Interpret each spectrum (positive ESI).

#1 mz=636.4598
- (495.4395, 100) C31H59O4+
- (496.4467, 23)
- (636.4637, 21) precursor
- (211.2031, 12)
- (254.2516, 8)
- (109.1015, 6) C8H13+
- (285.2450, 4)
- (496.3622, 4)
- (117.0935, 4)
- (497.4533, 3)
Annotation: PE 28:0, C33H66NO8P, [M+H]+; phosphatidylethanolamine by its class-specific fragments. Only the total of carbons and double bonds is known. RT = 705 s

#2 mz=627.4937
- (294.2413, 100) C18H32NO2+
- (237.2223, 94) C16H29O+
- (266.2482, 75) C17H32NO+
- (627.4955, 73) precursor
- (145.0607, 65) C5H9N2O3+
- (399.2860, 63) C21H39N2O5+
- (609.4807, 60) C35H65N2O6+
- (106.0499, 54) C3H8NO3+
- (295.2464, 33)
- (312.2490, 30)
- (316.2490, 29) C17H34NO4+
- (610.4885, 20) C35H66N2O6+•
- (381.2800, 17)
- (522.4581, 13)
- (163.0709, 12) C5H11N2O4+
- (88.0391, 11) C3H6NO2+
- (353.2722, 11)
- (523.4568, 11)
- (382.2863, 10)
- (418.3057, 8)
- (189.0510, 7) C6H9N2O5+
- (267.2493, 7)
- (417.2927, 7)
- (624.9465, 7)
- (158.9845, 7)
- (200.2146, 7)
- (580.4482, 7)
- (171.0466, 7)
Annotation: Ion C35H67N2O7+, likely [M+H]+ of C35H66N2O7; structure open. Class: Carboxylic acids and derivatives. Estimated probability 0.95. RT = 746 s.
Possible structures for C35H66N2O7 [M+H]+ (probability): NAGlySer 14:0/16:0, CCCCCCCCCCCCCC(=O)OC(CCCCCCCC)CCCCCCC(=O)NCC(=O)NC(CO)C(=O)O, p=0.08 | CCCCCCCCCCCCCC(=O)OC(CCCCCCCCCCCCC)CC(=O)NCC(=O)NC(CO)C(=O)O (in silico), p=0.04 | CC(C)CCCCCCCCCCC(=O)OC(CCCCCCCCCCC(C)C)CC(=O)NCC(=O)NC(CO)C(=O)O (in silico), p=0.04 | something else, p=0.84

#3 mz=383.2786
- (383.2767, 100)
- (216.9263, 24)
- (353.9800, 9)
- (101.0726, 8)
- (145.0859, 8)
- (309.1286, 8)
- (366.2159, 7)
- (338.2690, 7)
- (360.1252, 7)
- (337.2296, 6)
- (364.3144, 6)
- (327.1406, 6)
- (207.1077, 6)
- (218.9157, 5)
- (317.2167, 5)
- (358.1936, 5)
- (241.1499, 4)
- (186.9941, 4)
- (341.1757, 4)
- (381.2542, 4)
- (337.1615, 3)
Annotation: No annotation. RT = 835 s

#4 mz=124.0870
- (124.0861, 100) precursor
- (80.0499, 1) C5H6N+
- (121.9679, 1)
- (107.0607, 1) C6H7N2+
Annotation: Ion C6H10N3+, likely [M+H]+ of C6H9N3; structure open. Estimated probability 0.92. RT = 849 s.
Possible structures for C6H9N3 [M+H]+ (probability): benzene-1,2,4-triamine, Nc1ccc(N)c(N)c1, p=0.37 | benzene-1,2,3-triamine, Nc1cccc(N)c1N, p=0.09 | something else, p=0.54

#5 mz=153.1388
- (153.1385, 100) precursor
- (125.1075, 8) C7H13N2+
- (96.0816, 7) C6H10N+
- (137.0993, 6)
Annotation: The ion is C9H17N2+. Class: Azepanes. Estimated probability 1.00. RT = 863 s

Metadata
Organism or sample type: Mus musculus
Acquired on: maXis
Sample metadata: material: cecum; treatment: poly I:C, Streptococcus
Project: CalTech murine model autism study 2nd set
